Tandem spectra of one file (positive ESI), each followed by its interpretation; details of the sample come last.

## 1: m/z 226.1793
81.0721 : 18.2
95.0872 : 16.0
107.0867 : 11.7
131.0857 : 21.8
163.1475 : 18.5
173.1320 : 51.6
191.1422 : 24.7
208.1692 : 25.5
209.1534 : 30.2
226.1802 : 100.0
Ion formula C13H24NO2+; adduct and structure open. Retention 178 s.
Assigned peaks: m/z 131.0857 C10H11+ loss of C3H13NO2; m/z 163.1475 C12H19+ loss of CH5NO2; m/z 173.1320 C13H17+ loss of 2 H2O + NH3; m/z 191.1422 C13H19O+ loss of H2O + NH3; m/z 208.1692 C13H22NO+ loss of H2O; m/z 209.1534 C13H21O2+ loss of NH3; m/z 226.1802 C13H24NO2+ precursor

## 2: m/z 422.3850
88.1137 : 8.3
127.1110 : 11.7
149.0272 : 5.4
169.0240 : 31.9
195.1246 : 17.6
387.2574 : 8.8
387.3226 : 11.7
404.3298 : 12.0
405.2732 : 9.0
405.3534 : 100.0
Not annotated. Retention 193 s.

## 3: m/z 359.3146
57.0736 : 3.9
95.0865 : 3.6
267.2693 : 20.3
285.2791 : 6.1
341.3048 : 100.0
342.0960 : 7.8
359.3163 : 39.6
Ion formula C21H43O4+; adduct and structure open. Class: Glycerolipids. Retention 220 s.
Assigned peaks: m/z 267.2693 C18H35O+ loss of C3H8O3; m/z 285.2791 C18H37O2+ loss of C3H6O2; m/z 341.3048 C21H41O3+ loss of H2O; m/z 359.3163 C21H43O4+ precursor

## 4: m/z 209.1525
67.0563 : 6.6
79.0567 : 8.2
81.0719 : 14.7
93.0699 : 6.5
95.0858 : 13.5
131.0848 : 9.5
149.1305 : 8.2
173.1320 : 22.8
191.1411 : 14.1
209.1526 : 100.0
Ion formula C13H21O2+; adduct and structure open. Retention 178 s.
Assigned peaks: m/z 93.0699 C7H9+ loss of C6H12O2; m/z 95.0858 C7H11+ loss of C6H10O2; m/z 131.0848 C10H11+ loss of C3H10O2; m/z 173.1320 C13H17+ loss of 2 H2O; m/z 209.1526 C13H21O2+ precursor

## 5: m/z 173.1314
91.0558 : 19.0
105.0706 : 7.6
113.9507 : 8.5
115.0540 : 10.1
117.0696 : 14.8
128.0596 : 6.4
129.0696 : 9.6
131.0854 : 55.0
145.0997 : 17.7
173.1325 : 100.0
Ion formula C13H17+; adduct and structure open. Retention 178 s.
Assigned peaks: m/z 105.0706 C8H9+ loss of C5H8; m/z 115.0540 C9H7+ loss of C4H10; m/z 117.0696 C9H9+ loss of C4H8; m/z 129.0696 C10H9+ loss of C3H8; m/z 131.0854 C10H11+ loss of C3H6; m/z 145.0997 C11H13+ loss of C2H4; m/z 173.1325 C13H17+ precursor

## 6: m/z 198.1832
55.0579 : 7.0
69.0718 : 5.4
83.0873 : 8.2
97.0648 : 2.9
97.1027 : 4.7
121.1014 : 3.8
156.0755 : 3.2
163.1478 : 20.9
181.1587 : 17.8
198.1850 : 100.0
Ion formula C12H24NO+; adduct and structure open. Retention 182 s.
Assigned peaks: m/z 97.0648 C6H9O+ loss of C6H15N; m/z 121.1014 C9H13+ loss of C3H11NO; m/z 163.1478 C12H19+ loss of H2O + NH3; m/z 181.1587 C12H21O+ loss of NH3; m/z 198.1850 C12H24NO+ precursor

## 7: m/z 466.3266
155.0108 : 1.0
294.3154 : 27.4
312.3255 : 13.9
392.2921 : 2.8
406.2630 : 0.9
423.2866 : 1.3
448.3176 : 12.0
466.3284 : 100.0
Likely formula C23H48NO6P ([M+H]+, ion C23H49NO6P+). Class: Glycerophospholipids. Retention 172 s.
Assigned peaks: m/z 294.3154 C20H40N+ loss of C3H9O6P; m/z 312.3255 C20H42NO+ loss of C3H7O5P; m/z 392.2921 C20H43NO4P+ loss of C3H6O2; m/z 423.2866 C21H44O6P+ loss of C2H5N; m/z 448.3176 C23H47NO5P+ loss of H2O; m/z 466.3284 C23H49NO6P+ precursor

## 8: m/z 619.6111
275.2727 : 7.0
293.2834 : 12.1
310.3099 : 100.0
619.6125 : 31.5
Ion formula C40H79N2O2+; adduct and structure open. Retention 209 s.
Assigned peaks: m/z 275.2727 C20H35+; m/z 293.2834 C20H37O+; m/z 310.3099 C20H40NO+; m/z 619.6125 C40H79N2O2+ precursor

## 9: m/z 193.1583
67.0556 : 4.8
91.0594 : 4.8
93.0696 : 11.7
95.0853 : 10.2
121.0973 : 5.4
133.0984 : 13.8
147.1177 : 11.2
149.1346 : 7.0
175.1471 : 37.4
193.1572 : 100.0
Ion formula C13H21O+; adduct and structure open. Possibly formed in the source. Retention 178 s.
Assigned peaks: m/z 93.0696 C7H9+ loss of C6H12O; m/z 95.0853 C7H11+ loss of C6H10O; m/z 147.1177 C11H15+ loss of C2H6O; m/z 175.1471 C13H19+ loss of H2O; m/z 193.1572 C13H21O+ precursor

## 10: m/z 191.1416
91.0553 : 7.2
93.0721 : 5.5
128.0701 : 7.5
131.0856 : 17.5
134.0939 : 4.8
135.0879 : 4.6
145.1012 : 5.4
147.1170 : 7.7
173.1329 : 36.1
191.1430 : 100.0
Ion formula C13H19O+; adduct and structure open. Retention 197 s.
Assigned peaks: m/z 91.0553 C7H7+ loss of C6H12O; m/z 131.0856 C10H11+ loss of C3H8O; m/z 145.1012 C11H13+ loss of C2H6O; m/z 147.1170 C11H15+ loss of C2H4O; m/z 173.1329 C13H17+ loss of H2O; m/z 191.1430 C13H19O+ precursor

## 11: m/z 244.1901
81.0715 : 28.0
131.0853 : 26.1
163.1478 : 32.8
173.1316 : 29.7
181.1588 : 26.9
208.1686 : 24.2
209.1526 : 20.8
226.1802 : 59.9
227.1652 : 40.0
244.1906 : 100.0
Ion formula C13H26NO3+; adduct and structure open. Retention 179 s.
Assigned peaks: m/z 131.0853 C10H11+ loss of C3H15NO3; m/z 163.1478 C12H19+ loss of CH7NO3; m/z 173.1316 C13H17+ loss of H9NO3; m/z 181.1588 C12H21O+ loss of CH5NO2; m/z 208.1686 C13H22NO+ loss of 2 H2O; m/z 209.1526 C13H21O2+ loss of H2O + NH3; m/z 226.1802 C13H24NO2+ loss of H2O; m/z 227.1652 C13H23O3+ loss of NH3; m/z 244.1906 C13H26NO3+ precursor

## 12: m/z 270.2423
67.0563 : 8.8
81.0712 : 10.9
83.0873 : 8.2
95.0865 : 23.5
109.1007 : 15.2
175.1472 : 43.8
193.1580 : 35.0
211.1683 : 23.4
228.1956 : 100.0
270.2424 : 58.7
Ion formula C16H32NO2+; adduct and structure open. Retention 179 s.
Assigned peaks: m/z 95.0865 C7H11+ loss of C9H21NO2; m/z 109.1007 C8H13+ loss of C8H19NO2; m/z 175.1472 C13H19+ loss of C3H13NO2; m/z 193.1580 C13H21O+ loss of C3H11NO; m/z 211.1683 C13H23O2+ loss of C3H9N; m/z 228.1956 C13H26NO2+ loss of C3H6; m/z 270.2424 C16H32NO2+ precursor

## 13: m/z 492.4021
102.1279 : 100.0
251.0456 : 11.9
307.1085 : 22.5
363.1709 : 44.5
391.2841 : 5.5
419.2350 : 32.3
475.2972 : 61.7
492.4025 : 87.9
No confident match or formula. Retention 204 s.

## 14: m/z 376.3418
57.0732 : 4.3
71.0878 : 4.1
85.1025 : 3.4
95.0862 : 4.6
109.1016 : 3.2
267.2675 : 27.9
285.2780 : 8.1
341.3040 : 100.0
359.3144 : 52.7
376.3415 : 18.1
Likely formula C21H42O4 ([M+NH4]+, ion C21H46NO4+). Class: Glycerolipids. Retention 218 s.
Assigned peaks: m/z 95.0862 C7H11+; m/z 267.2675 C18H35O+ loss of C3H11NO3; m/z 285.2780 C18H37O2+ loss of C3H9NO2; m/z 341.3040 C21H41O3+ loss of H2O + NH3; m/z 359.3144 C21H43O4+ loss of NH3; m/z 376.3415 C21H46NO4+ precursor

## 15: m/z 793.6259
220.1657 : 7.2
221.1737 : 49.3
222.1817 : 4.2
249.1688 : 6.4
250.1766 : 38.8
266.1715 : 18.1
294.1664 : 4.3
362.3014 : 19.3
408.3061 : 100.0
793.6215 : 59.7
No confident match or formula. Retention 191 s.

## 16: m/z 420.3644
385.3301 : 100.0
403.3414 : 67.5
Likely formula C23H46O5 ([M+NH4]+, ion C23H50NO5+). Retention 206 s.
Ranked candidates for C23H46O5 [M+NH4]+: [3-hydroxy-2,2-bis(hydroxymethyl)propyl] octadecanoate, CCCCCCCCCCCCCCCCCC(=O)OCC(CO)(CO)CO (0.07); CC(C)CCCCCCCCCCCCCCC(=O)OCC(CO)(CO)CO (0.05); other (0.88)
Assigned peaks: m/z 385.3301 C23H45O4+ loss of H2O + NH3; m/z 403.3414 C23H47O5+ loss of NH3

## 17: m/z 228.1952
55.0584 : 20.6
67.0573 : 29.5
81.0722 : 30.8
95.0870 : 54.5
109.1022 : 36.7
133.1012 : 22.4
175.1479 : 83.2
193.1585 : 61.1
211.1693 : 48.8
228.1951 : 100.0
Ion formula C13H26NO2+; adduct and structure open. Class: Fatty Acyls. Retention 179 s.
Assigned peaks: m/z 109.1022 C8H13+ loss of C5H13NO2; m/z 133.1012 C10H13+ loss of C3H13NO2; m/z 175.1479 C13H19+ loss of 2 H2O + NH3; m/z 193.1585 C13H21O+ loss of H2O + NH3; m/z 211.1693 C13H23O2+ loss of NH3; m/z 228.1951 C13H26NO2+ precursor

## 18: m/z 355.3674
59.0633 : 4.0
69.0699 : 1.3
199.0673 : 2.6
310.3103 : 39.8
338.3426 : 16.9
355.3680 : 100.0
Ion formula C22H47N2O+; adduct and structure open. Retention 213 s.
Assigned peaks: m/z 310.3103 C20H40NO+ loss of C2H7N; m/z 338.3426 C22H44NO+ loss of NH3; m/z 355.3680 C22H47N2O+ precursor

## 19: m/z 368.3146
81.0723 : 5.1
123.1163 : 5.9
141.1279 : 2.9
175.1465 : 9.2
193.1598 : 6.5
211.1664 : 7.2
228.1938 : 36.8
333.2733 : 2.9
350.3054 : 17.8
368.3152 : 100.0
Ion formula C22H42NO3+; adduct and structure open. Retention 179 s.
Assigned peaks: m/z 123.1163 C9H15+; m/z 141.1279 C9H17O+; m/z 175.1465 C13H19+ loss of C9H23NO3; m/z 193.1598 C13H21O+ loss of C9H21NO2; m/z 228.1938 C13H26NO2+ loss of C9H16O; m/z 350.3054 C22H40NO2+ loss of H2O; m/z 368.3152 C22H42NO3+ precursor

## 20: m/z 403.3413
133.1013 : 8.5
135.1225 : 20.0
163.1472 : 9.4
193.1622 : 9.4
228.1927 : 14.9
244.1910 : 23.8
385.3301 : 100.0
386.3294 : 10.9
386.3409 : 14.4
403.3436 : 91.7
Ion formula C23H47O5+; adduct and structure open. Another ion of the same compound would help confirm this. Retention 208 s.
Assigned peaks: m/z 133.1013 C10H13+; m/z 163.1472 C12H19+; m/z 385.3301 C23H45O4+ loss of H2O; m/z 403.3436 C23H47O5+ precursor

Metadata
Source: Homo sapiens
Study design: Glioblastoma stem-like cells (GSC 8-11) were transduced with lentiviral shRNA against ACADM (two hairpins) or a scrambled control to see how lipid levels change when ACADM is knocked down. Each sample was split into four replicates for lipidomics.
Genotype: ACADM knockdown (shACADM6)
Strain: GSC 8-11
Material: cultured cells
Data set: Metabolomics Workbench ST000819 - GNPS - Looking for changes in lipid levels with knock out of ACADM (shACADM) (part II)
Keywords: Metabolomics Workbench, ST000819, MS analysis
